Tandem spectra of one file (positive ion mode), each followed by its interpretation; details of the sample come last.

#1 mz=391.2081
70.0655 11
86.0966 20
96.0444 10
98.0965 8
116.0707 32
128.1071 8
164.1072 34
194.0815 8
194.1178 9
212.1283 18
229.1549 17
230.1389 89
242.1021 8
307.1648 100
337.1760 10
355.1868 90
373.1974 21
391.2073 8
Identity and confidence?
Ion C17H31N2O8+, likely [M+H]+ of C17H30N2O8; structure open. Retention 7.4 min.
Assigned peaks: 70.0655: C4H8N+; 86.0966: C5H12N+; 96.0444: C5H6NO+; 98.0965: C6H12N+; 116.0707: C5H10NO2+; 128.1071: C7H14NO+; 164.1072: C10H14NO+; 194.0815: C10H12NO3+ (loss of C7H19NO5); 194.1178: C11H16NO2+ (loss of C6H15NO6); 212.1283: C11H18NO3+ (loss of C6H13NO5); 229.1549: C11H21N2O3+ (loss of C6H10O5); 230.1389: C11H20NO4+ (loss of C6H11NO4); 242.1021: C11H16NO5+ (loss of C6H15NO3); 307.1648: C16H23N2O4+ (loss of CH8O4); 337.1760: C17H25N2O5+ (loss of 3 H2O); 355.1868: C17H27N2O6+ (loss of 2 H2O); 373.1974: C17H29N2O7+ (loss of H2O); 391.2073: C17H31N2O8+ precursor
Possible structures for C17H30N2O8 [M+H]+ (probability): 0.15 CC(C)CC(NCC(=O)C(O)C(O)C(O)CO)C(=O)N1CCCC1C(=O)O (in silico); 0.85 none of these

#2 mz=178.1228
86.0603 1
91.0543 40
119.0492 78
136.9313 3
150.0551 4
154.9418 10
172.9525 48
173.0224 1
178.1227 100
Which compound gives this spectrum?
Composition C11H16NO+; not identified further. Retention 7.4 min.
Assigned peaks: 91.0543: C7H7+ (loss of C4H9NO); 119.0492: C8H7O+ (loss of C3H9N); 178.1227: C11H16NO+ precursor
Possible structures for C11H16NO [M]+ (probability): 0.25 (2-formylphenyl)methyl-trimethylazanium, C[N+](C)(C)Cc1ccccc1C=O; 0.06 [(E)-2-(4-hydroxyphenyl)ethenyl]-trimethylazanium, C[N+](C)(C)C=Cc1ccc(O)cc1; 0.05 trimethyl(phenacyl)azanium, C[N+](C)(C)CC(=O)c1ccccc1; 0.04 trimethyl-(4-methylbenzoyl)azanium, Cc1ccc(C(=O)[N+](C)(C)C)cc1; 0.60 none of these

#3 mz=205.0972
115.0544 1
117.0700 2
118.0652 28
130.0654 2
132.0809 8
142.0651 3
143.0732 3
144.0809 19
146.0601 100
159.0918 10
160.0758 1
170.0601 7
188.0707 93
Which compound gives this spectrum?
Level 2: Tryptophan | C11H12N2O2 | [M+H]+ | NC(Cc1c[nH]c2ccccc12)C(=O)O The isomer O=C(O)CNCc1c[nH]c2ccccc12 fits about as well. Retention 7.5 min.
Assigned peaks: 115.0544: C9H7+ (loss of C2H6N2O2); 117.0700: C9H9+ (loss of C2H4N2O2); 118.0652: C8H8N+ (loss of C3H5NO2); 130.0654: C9H8N+ (loss of C2H5NO2); 132.0809: C9H10N+ (loss of C2H3NO2); 142.0651: C10H8N+ (loss of CH5NO2); 144.0809: C10H10N+ (loss of CH3NO2); 146.0601: C9H8NO+ (loss of C2H5NO); 159.0918: C10H11N2+ (loss of CH2O2); 160.0758: C10H10NO+ (loss of CH3NO); 170.0601: C11H8NO+ (loss of H2O + NH3); 188.0707: C11H10NO2+ (loss of NH3)

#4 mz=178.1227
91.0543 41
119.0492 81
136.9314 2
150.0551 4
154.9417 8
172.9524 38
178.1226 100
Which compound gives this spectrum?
Composition C11H16NO+; not identified further. Retention 7.6 min.
Assigned peaks: 91.0543: C7H7+ (loss of C4H9NO); 119.0492: C8H7O+ (loss of C3H9N); 178.1226: C11H16NO+ precursor
Possible structures for C11H16NO [M]+ (probability): 0.25 (2-formylphenyl)methyl-trimethylazanium, C[N+](C)(C)Cc1ccccc1C=O; 0.06 [(E)-2-(4-hydroxyphenyl)ethenyl]-trimethylazanium, C[N+](C)(C)C=Cc1ccc(O)cc1; 0.05 trimethyl(phenacyl)azanium, C[N+](C)(C)CC(=O)c1ccccc1; 0.04 trimethyl-(4-methylbenzoyl)azanium, Cc1ccc(C(=O)[N+](C)(C)C)cc1; 0.60 none of these

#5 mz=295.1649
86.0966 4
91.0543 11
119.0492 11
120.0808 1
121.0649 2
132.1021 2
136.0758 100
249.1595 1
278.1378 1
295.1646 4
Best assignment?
[M+H]+ of C15H22N2O4: H-Tyr-Leu-OH, CC(C)CC(NC(=O)C(N)Cc1ccc(O)cc1)C(=O)O, or an isomer much like it. Likely class: Carboxylic acids and derivatives. Retention 7.7 min.
Assigned peaks: 86.0966: C5H12N+; 91.0543: C7H7+; 119.0492: C8H7O+ (loss of C7H16N2O3); 136.0758: C8H10NO+ (loss of C7H13NO3); 295.1646: C15H23N2O4+ precursor
Possible structures for C15H22N2O4 [M+H]+ (probability): 0.40 H-Tyr-Leu-OH, CC(C)CC(NC(=O)C(N)Cc1ccc(O)cc1)C(=O)O; 0.09 H-Tyr-Ile-OH, CCC(C)C(NC(=O)C(N)Cc1ccc(O)cc1)C(=O)O; 0.51 none of these

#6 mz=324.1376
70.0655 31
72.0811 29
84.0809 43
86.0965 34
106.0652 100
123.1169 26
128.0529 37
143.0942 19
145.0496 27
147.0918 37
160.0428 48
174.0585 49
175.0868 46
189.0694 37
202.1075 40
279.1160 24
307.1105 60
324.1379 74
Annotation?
Composition C15H22N3O3S+; not identified further. Likely class: Carboxylic acids and derivatives. Retention 7.8 min.
Assigned peaks: 70.0655: C4H8N+; 72.0811: C4H10N+; 84.0809: C5H10N+; 86.0965: C5H12N+; 106.0652: C7H8N+; 123.1169: C9H15+; 128.0529: C6H10NS+ (loss of C9H12N2O3); 147.0918: C9H11N2+ (loss of C6H11NO3S); 160.0428: C6H10NO2S+ (loss of C9H12N2O); 174.0585: C7H12NO2S+ (loss of C8H10N2O); 175.0868: C10H11N2O+ (loss of C5H11NO2S); 189.0694: C7H13N2O2S+ (loss of C8H9NO); 279.1160: C14H19N2O2S+ (loss of CH3NO); 307.1105: C15H19N2O3S+ (loss of NH3); 324.1379: C15H22N3O3S+ precursor

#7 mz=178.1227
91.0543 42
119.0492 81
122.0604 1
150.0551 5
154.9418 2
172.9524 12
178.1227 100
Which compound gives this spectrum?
Composition C11H16NO+; not identified further. Retention 7.8 min.
Assigned peaks: 91.0543: C7H7+ (loss of C4H9NO); 119.0492: C8H7O+ (loss of C3H9N); 178.1227: C11H16NO+ precursor
Possible structures for C11H16NO [M]+ (probability): 0.12 [(E)-2-(4-hydroxyphenyl)ethenyl]-trimethylazanium, C[N+](C)(C)C=Cc1ccc(O)cc1; 0.10 trimethyl(phenacyl)azanium, C[N+](C)(C)CC(=O)c1ccccc1; 0.06 trimethyl-(4-methylbenzoyl)azanium, Cc1ccc(C(=O)[N+](C)(C)C)cc1; 0.05 (2-formylphenyl)methyl-trimethylazanium, C[N+](C)(C)Cc1ccccc1C=O; 0.67 none of these

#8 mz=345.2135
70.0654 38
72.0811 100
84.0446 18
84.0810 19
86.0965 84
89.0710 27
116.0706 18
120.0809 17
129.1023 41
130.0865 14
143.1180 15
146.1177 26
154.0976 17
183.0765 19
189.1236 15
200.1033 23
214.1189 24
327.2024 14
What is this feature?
Ion C15H29N4O5+, likely [M+H]+ of C15H28N4O5; structure open. Retention 7.8 min.
Assigned peaks: 70.0654: C4H8N+; 72.0811: C4H10N+; 84.0446: C4H6NO+; 84.0810: C5H10N+; 86.0965: C5H12N+; 89.0710: C3H9N2O+; 116.0706: C5H10NO2+; 120.0809: C8H10N+; 129.1023: C6H13N2O+; 130.0865: C6H12NO2+; 143.1180: C7H15N2O+; 146.1177: C7H16NO2+ (loss of C8H13N3O3); 154.0976: C7H12N3O+ (loss of C8H17NO4); 183.0765: C8H11N2O3+ (loss of C7H18N2O2); 189.1236: C8H17N2O3+ (loss of C7H12N2O2); 200.1033: C8H14N3O3+ (loss of C7H15NO2); 214.1189: C9H16N3O3+ (loss of C6H13NO2); 327.2024: C15H27N4O4+ (loss of H2O)
Possible structures for C15H28N4O5 [M+H]+ (probability): 0.15 Val-Asn-Ile, CCC(C)C(NC(=O)C(CC(N)=O)NC(=O)C(N)C(C)C)C(=O)O; 0.85 none of these

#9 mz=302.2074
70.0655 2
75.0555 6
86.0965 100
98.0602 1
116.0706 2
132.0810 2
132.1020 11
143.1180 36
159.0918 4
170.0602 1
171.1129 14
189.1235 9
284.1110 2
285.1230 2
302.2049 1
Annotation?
Ion C14H28N3O4+, likely [M+H]+ of C14H27N3O4; structure open. Retention 8.0 min.
Assigned peaks: 75.0555: C2H7N2O+; 86.0965: C5H12N+; 132.1020: C6H14NO2+ (loss of C8H14N2O2); 143.1180: C7H15N2O+ (loss of C7H13NO3); 171.1129: C8H15N2O2+ (loss of C6H13NO2); 189.1235: C8H17N2O3+ (loss of C6H11NO); 302.2049: C14H28N3O4+ precursor
Possible structures for C14H27N3O4 [M+H]+ (probability): 0.13 CC(C)CC(N)C(=O)NCC(=O)NC(CC(C)C)C(=O)O; 0.08 Leu-Gly-Ile, CCC(C)C(NC(=O)CNC(=O)C(N)CC(C)C)C(=O)O; 0.07 Ile-Gly-Leu, CCC(C)C(N)C(=O)NCC(=O)NC(CC(C)C)C(=O)O; 0.05 Ile-Gly-Ile, CCC(C)C(N)C(=O)NCC(=O)NC(C(=O)O)C(C)CC; 0.67 none of these

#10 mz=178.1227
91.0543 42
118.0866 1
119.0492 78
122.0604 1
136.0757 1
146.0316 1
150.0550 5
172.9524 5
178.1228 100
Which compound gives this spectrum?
Composition C11H16NO+; not identified further. Retention 8.0 min.
Assigned peaks: 91.0543: C7H7+ (loss of C4H9NO); 119.0492: C8H7O+ (loss of C3H9N); 178.1228: C11H16NO+ precursor
Possible structures for C11H16NO [M]+ (probability): 0.12 [(E)-2-(4-hydroxyphenyl)ethenyl]-trimethylazanium, C[N+](C)(C)C=Cc1ccc(O)cc1; 0.10 trimethyl(phenacyl)azanium, C[N+](C)(C)CC(=O)c1ccccc1; 0.06 trimethyl-(4-methylbenzoyl)azanium, Cc1ccc(C(=O)[N+](C)(C)C)cc1; 0.05 (2-formylphenyl)methyl-trimethylazanium, C[N+](C)(C)Cc1ccccc1C=O; 0.67 none of these

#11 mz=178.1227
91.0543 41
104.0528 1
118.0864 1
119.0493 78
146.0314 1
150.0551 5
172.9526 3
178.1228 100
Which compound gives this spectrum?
Composition C11H16NO+; not identified further. Retention 8.3 min.
Assigned peaks: 91.0543: C7H7+ (loss of C4H9NO); 119.0493: C8H7O+ (loss of C3H9N); 178.1228: C11H16NO+ precursor
Possible structures for C11H16NO [M]+ (probability): 0.12 [(E)-2-(4-hydroxyphenyl)ethenyl]-trimethylazanium, C[N+](C)(C)C=Cc1ccc(O)cc1; 0.10 trimethyl(phenacyl)azanium, C[N+](C)(C)CC(=O)c1ccccc1; 0.06 trimethyl-(4-methylbenzoyl)azanium, Cc1ccc(C(=O)[N+](C)(C)C)cc1; 0.05 (2-formylphenyl)methyl-trimethylazanium, C[N+](C)(C)Cc1ccccc1C=O; 0.67 none of these

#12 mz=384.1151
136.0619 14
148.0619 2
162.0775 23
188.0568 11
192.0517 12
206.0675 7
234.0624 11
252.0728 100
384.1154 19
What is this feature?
[M+H]+, C14H17N5O8, O=C(O)C(CC(=O)O)Nc1ncnc2c1ncn2C1OC(CO)C(O)C1O, S-N6-succinyladenosine [level 2] Stereochemistry is not determined. Compound class: Nucleosides, nucleotides, and analogues / Purine nucleosides. Retention 8.3 min.
Assigned peaks: 136.0619: C5H6N5+ protonated adenine; 148.0619: C6H6N5+; 162.0775: C7H8N5+; 188.0568: C8H6N5O+ (loss of C6H12O7); 192.0517: C7H6N5O2+ (loss of C7H12O6); 206.0675: C8H8N5O2+ (loss of C6H10O6); 234.0624: C9H8N5O3+ (loss of C5H10O5); 252.0728: C9H10N5O4+ from *n1cnc2c(NC(CC(=O)O)C(=O)O)ncnc21; 384.1154: C14H18N5O8+ precursor

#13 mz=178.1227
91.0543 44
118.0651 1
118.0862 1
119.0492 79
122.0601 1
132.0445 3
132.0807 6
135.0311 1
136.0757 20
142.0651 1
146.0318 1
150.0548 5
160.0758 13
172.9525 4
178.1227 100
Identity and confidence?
Composition C11H16NO+; not identified further. Retention 8.4 min.
Assigned peaks: 91.0543: C7H7+ (loss of C4H9NO); 119.0492: C8H7O+ (loss of C3H9N); 132.0807: C9H10N+ (loss of C2H6O); 136.0757: C8H10NO+ (loss of C3H6); 178.1227: C11H16NO+ precursor
Possible structures for C11H16NO [M]+ (probability): 0.52 trimethyl(phenacyl)azanium, C[N+](C)(C)CC(=O)c1ccccc1; 0.48 none of these

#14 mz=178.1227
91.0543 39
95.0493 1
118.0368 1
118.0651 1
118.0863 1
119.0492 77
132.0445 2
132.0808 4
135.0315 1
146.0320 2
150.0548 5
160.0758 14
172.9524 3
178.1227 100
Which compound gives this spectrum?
Composition C11H16NO+; not identified further. Retention 8.6 min.
Assigned peaks: 91.0543: C7H7+ (loss of C4H9NO); 119.0492: C8H7O+ (loss of C3H9N); 132.0808: C9H10N+ (loss of C2H6O); 178.1227: C11H16NO+ precursor

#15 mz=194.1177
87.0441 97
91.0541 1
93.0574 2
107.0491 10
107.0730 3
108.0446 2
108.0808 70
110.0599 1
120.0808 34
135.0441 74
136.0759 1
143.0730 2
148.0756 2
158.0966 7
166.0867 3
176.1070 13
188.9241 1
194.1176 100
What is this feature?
Composition C11H16NO2+; not identified further. Retention 8.6 min.
Assigned peaks: 87.0441: C4H7O2+ (loss of C7H9N); 107.0491: C7H7O+ (loss of C4H9NO); 108.0808: C7H10N+ (loss of C4H6O2); 120.0808: C8H10N+ (loss of C3H6O2); 135.0441: C8H7O2+ (loss of C3H9N); 158.0966: C11H12N+ (loss of 2 H2O); 176.1070: C11H14NO+ (loss of H2O); 194.1176: C11H16NO2+ precursor

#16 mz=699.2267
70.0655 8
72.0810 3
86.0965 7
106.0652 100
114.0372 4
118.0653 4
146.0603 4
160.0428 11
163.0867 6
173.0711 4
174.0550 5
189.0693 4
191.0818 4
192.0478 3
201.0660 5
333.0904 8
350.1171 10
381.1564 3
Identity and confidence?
Composition C32H39N6O8S2+; not identified further. Retention 8.6 min.
Assigned peaks: 70.0655: C4H8N+; 86.0965: C5H12N+; 106.0652: C7H8N+; 118.0653: C8H8N+; 160.0428: C6H10NO2S+; 163.0867: C9H11N2O+; 173.0711: C10H9N2O+; 174.0550: C10H8NO2+; 191.0818: C10H11N2O2+
Possible structures (probability): 0.30 CC1(C)SC(C(NC(=O)C(N)c2ccccc2)C(=O)NC(C(=O)NC2C(=O)N3C2SC(C)(C)C3C(=O)O)c2ccccc2)NC1C(=O)O as [M+H]+; 0.28 Ampicillin, CC1(C)SC2C(NC(=O)C(N)c3ccccc3)C(=O)N2C1C(=O)O as [2M+H]+; 0.42 none of these

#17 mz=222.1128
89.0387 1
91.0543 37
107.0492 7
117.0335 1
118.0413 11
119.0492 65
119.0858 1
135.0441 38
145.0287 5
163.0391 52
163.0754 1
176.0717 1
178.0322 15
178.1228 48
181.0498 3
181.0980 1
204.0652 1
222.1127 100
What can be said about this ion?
Composition C12H16NO3+; not identified further. Retention 8.7 min.
Assigned peaks: 91.0543: C7H7+ (loss of C5H9NO3); 107.0492: C7H7O+ (loss of C5H9NO2); 118.0413: C8H6O+•; 119.0492: C8H7O+ (loss of C4H9NO2); 135.0441: C8H7O2+ (loss of C4H9NO); 145.0287: C9H5O2+ (loss of C3H11NO); 163.0391: C9H7O3+ (loss of C3H9N); 178.1228: C11H16NO+ (loss of CO2); 222.1127: C12H16NO3+ precursor

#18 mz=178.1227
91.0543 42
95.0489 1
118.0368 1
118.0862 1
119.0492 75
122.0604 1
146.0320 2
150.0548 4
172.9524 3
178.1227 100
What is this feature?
Composition C11H16NO+; not identified further. Retention 8.7 min.
Assigned peaks: 91.0543: C7H7+ (loss of C4H9NO); 119.0492: C8H7O+ (loss of C3H9N); 178.1227: C11H16NO+ precursor
Possible structures for C11H16NO [M]+ (probability): 0.12 [(E)-2-(4-hydroxyphenyl)ethenyl]-trimethylazanium, C[N+](C)(C)C=Cc1ccc(O)cc1; 0.10 trimethyl(phenacyl)azanium, C[N+](C)(C)CC(=O)c1ccccc1; 0.06 trimethyl-(4-methylbenzoyl)azanium, Cc1ccc(C(=O)[N+](C)(C)C)cc1; 0.05 (2-formylphenyl)methyl-trimethylazanium, C[N+](C)(C)Cc1ccccc1C=O; 0.67 none of these

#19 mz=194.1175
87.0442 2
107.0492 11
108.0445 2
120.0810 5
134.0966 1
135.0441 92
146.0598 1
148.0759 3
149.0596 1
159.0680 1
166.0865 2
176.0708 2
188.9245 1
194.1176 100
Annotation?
Composition C11H16NO2+; not identified further. Retention 8.8 min.
Assigned peaks: 107.0492: C7H7O+ (loss of C4H9NO); 120.0810: C8H10N+ (loss of C3H6O2); 135.0441: C8H7O2+ (loss of C3H9N); 194.1176: C11H16NO2+ precursor

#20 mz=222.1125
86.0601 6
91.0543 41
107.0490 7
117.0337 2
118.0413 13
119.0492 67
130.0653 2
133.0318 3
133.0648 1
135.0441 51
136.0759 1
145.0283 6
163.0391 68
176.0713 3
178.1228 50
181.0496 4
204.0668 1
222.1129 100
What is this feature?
Composition C12H16NO3+; not identified further. Retention 8.9 min.
Assigned peaks: 86.0601: C4H8NO+ (loss of C8H8O2); 91.0543: C7H7+ (loss of C5H9NO3); 107.0490: C7H7O+ (loss of C5H9NO2); 118.0413: C8H6O+•; 119.0492: C8H7O+ (loss of C4H9NO2); 135.0441: C8H7O2+ (loss of C4H9NO); 145.0283: C9H5O2+ (loss of C3H11NO); 163.0391: C9H7O3+ (loss of C3H9N); 176.0713: C10H10NO2+ (loss of C2H6O); 178.1228: C11H16NO+ (loss of CO2); 222.1129: C12H16NO3+ precursor

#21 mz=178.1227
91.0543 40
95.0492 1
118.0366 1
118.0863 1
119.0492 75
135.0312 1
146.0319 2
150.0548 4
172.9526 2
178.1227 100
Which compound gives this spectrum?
Composition C11H16NO+; not identified further. Retention 8.9 min.
Assigned peaks: 91.0543: C7H7+ (loss of C4H9NO); 119.0492: C8H7O+ (loss of C3H9N); 178.1227: C11H16NO+ precursor
Possible structures for C11H16NO [M]+ (probability): 0.12 [(E)-2-(4-hydroxyphenyl)ethenyl]-trimethylazanium, C[N+](C)(C)C=Cc1ccc(O)cc1; 0.10 trimethyl(phenacyl)azanium, C[N+](C)(C)CC(=O)c1ccccc1; 0.06 trimethyl-(4-methylbenzoyl)azanium, Cc1ccc(C(=O)[N+](C)(C)C)cc1; 0.05 (2-formylphenyl)methyl-trimethylazanium, C[N+](C)(C)Cc1ccccc1C=O; 0.67 none of these

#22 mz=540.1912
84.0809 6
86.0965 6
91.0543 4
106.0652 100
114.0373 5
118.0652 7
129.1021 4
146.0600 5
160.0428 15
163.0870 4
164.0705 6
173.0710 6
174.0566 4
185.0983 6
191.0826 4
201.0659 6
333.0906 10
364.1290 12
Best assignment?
Ion C26H30N5O6S+, likely [M+H]+ of C26H29N5O6S; structure open. Likely class: Peptidomimetics. Retention 8.9 min.
Assigned peaks: 84.0809: C5H10N+; 86.0965: C5H12N+; 106.0652: C7H8N+; 114.0373: C5H8NS+; 118.0652: C8H8N+; 129.1021: C6H13N2O+; 146.0600: C9H8NO+; 160.0428: C6H10NO2S+; 164.0705: C9H10NO2+; 173.0710: C10H9N2O+; 191.0826: C10H11N2O2+

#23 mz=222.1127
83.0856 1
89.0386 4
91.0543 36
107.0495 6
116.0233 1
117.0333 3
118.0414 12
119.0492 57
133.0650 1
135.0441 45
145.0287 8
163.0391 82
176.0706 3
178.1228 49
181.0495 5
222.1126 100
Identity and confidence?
Composition C12H16NO3+; not identified further. Retention 9.0 min.
Assigned peaks: 89.0386: C7H5+ (loss of C5H11NO3); 91.0543: C7H7+ (loss of C5H9NO3); 107.0495: C7H7O+ (loss of C5H9NO2); 118.0414: C8H6O+•; 119.0492: C8H7O+ (loss of C4H9NO2); 135.0441: C8H7O2+ (loss of C4H9NO); 145.0287: C9H5O2+ (loss of C3H11NO); 163.0391: C9H7O3+ (loss of C3H9N); 176.0706: C10H10NO2+ (loss of C2H6O); 178.1228: C11H16NO+ (loss of CO2); 222.1126: C12H16NO3+ precursor

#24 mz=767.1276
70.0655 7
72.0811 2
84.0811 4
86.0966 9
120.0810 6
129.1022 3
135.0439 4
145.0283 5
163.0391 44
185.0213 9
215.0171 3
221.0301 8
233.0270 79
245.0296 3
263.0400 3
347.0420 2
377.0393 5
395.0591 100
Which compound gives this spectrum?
Composition C30H32NaO22+; not identified further. Retention 9.0 min.
Assigned peaks: 135.0439: C8H7O2+; 145.0283: C9H5O2+; 163.0391: C9H7O3+; 185.0213: C9H6NaO3+; 221.0301: C7H9O8+; 233.0270: C6H10NaO8+; 395.0591: C15H16NaO11+

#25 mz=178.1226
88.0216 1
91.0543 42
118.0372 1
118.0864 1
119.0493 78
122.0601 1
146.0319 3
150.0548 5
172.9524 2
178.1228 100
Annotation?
Composition C11H16NO+; not identified further. Retention 9.0 min.
Assigned peaks: 91.0543: C7H7+ (loss of C4H9NO); 119.0493: C8H7O+ (loss of C3H9N); 178.1228: C11H16NO+ precursor
Possible structures for C11H16NO [M]+ (probability): 0.12 [(E)-2-(4-hydroxyphenyl)ethenyl]-trimethylazanium, C[N+](C)(C)C=Cc1ccc(O)cc1; 0.10 trimethyl(phenacyl)azanium, C[N+](C)(C)CC(=O)c1ccccc1; 0.06 trimethyl-(4-methylbenzoyl)azanium, Cc1ccc(C(=O)[N+](C)(C)C)cc1; 0.05 (2-formylphenyl)methyl-trimethylazanium, C[N+](C)(C)Cc1ccccc1C=O; 0.67 none of these

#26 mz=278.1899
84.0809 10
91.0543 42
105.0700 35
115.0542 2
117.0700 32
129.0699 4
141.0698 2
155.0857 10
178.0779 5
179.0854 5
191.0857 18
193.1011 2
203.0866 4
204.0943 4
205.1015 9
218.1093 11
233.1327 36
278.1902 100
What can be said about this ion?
Putatively Amitriptyline (C20H23N, [M+H]+): CN(C)CCC=C1c2ccccc2CCc2ccccc21. Retention 9.0 min.
Assigned peaks: 84.0809: C5H10N+ (loss of C15H14); 91.0543: C7H7+ benzyl/tropylium; 105.0700: C8H9+ (loss of C12H15N); 115.0542: C9H7+ (loss of C11H17N); 117.0700: C9H9+ (loss of C11H15N); 129.0699: C10H9+ (loss of C10H15N); 141.0698: C11H9+ (loss of C9H15N); 155.0857: C12H11+ (loss of C8H13N); 178.0779: C14H10+•; 179.0854: C14H11+ (loss of C6H13N); 191.0857: C15H11+ (loss of C5H13N); 193.1011: C15H13+ (loss of C5H11N); 205.1015: C16H13+ from *C=C1c2ccccc2CCc2ccccc21; 218.1093: C17H14+•; 233.1327: C18H17+ (loss of C2H7N); 278.1902: C20H24N+ precursor

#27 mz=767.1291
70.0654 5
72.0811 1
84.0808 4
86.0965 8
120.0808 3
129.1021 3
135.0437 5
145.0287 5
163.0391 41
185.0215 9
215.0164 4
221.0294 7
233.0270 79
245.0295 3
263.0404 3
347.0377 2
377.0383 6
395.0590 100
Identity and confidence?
Composition C30H32NaO22+; not identified further. Likely class: Organooxygen compounds. Retention 9.0 min.
Assigned peaks: 135.0437: C8H7O2+; 145.0287: C9H5O2+; 163.0391: C9H7O3+; 185.0215: C9H6NaO3+; 215.0164: C6H8NaO7+; 221.0294: C7H9O8+; 233.0270: C6H10NaO8+; 395.0590: C15H16NaO11+

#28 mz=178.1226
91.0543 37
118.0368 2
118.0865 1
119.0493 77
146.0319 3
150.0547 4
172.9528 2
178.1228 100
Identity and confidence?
Composition C11H16NO+; not identified further. Retention 9.2 min.
Assigned peaks: 91.0543: C7H7+ (loss of C4H9NO); 119.0493: C8H7O+ (loss of C3H9N); 178.1228: C11H16NO+ precursor
Possible structures for C11H16NO [M]+ (probability): 0.12 [(E)-2-(4-hydroxyphenyl)ethenyl]-trimethylazanium, C[N+](C)(C)C=Cc1ccc(O)cc1; 0.10 trimethyl(phenacyl)azanium, C[N+](C)(C)CC(=O)c1ccccc1; 0.06 trimethyl-(4-methylbenzoyl)azanium, Cc1ccc(C(=O)[N+](C)(C)C)cc1; 0.05 (2-formylphenyl)methyl-trimethylazanium, C[N+](C)(C)Cc1ccccc1C=O; 0.67 none of these

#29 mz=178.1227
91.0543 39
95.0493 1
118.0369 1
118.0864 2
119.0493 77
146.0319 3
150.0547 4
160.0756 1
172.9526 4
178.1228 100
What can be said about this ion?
Composition C11H16NO+; not identified further. Retention 9.3 min.
Assigned peaks: 91.0543: C7H7+ (loss of C4H9NO); 119.0493: C8H7O+ (loss of C3H9N); 178.1228: C11H16NO+ precursor
Possible structures for C11H16NO [M]+ (probability): 0.12 [(E)-2-(4-hydroxyphenyl)ethenyl]-trimethylazanium, C[N+](C)(C)C=Cc1ccc(O)cc1; 0.10 trimethyl(phenacyl)azanium, C[N+](C)(C)CC(=O)c1ccccc1; 0.06 trimethyl-(4-methylbenzoyl)azanium, Cc1ccc(C(=O)[N+](C)(C)C)cc1; 0.05 (2-formylphenyl)methyl-trimethylazanium, C[N+](C)(C)Cc1ccccc1C=O; 0.67 none of these

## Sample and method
Organism or sample type: Penicillium
MS platform: Q Exactive
Preparation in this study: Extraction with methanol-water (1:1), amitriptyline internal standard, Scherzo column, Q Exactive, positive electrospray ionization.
Time: 1 week
Extract: methanol-water (1:1)
Method: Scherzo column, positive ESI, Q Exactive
Material: fungal Mycelia
Project: Tomato Endophyte Positive Mode
Repository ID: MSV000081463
